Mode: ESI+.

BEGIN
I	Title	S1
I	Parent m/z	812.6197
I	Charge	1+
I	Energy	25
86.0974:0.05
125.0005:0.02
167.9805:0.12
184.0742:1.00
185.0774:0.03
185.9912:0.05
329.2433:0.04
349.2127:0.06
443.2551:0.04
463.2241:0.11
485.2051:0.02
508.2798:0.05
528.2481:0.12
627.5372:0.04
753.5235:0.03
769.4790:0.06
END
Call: Ion C46H87NO8P+, likely [M+H]+ of C46H86NO8P; structure open. Class: Glycerophospholipids. Elutes at 10.7 min.
Peaks:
- 86.0974 C5H12N+
- 184.0742 C5H15NO4P+

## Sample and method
Species: Mus musculus
MS platform: Thermo Q Exactive Plus Orbitrap
Sample metadata: genotype: LBP overexpression knock-in (LBP KI/KI); method: positive mode, reversed phase C18; material: liver; time: 16 weeks; treatment: high-fat diet; chromatography: Reversed phase; ACQUITY UPLC CSH C18 (100 x 2.1mm,1.7um)
Project: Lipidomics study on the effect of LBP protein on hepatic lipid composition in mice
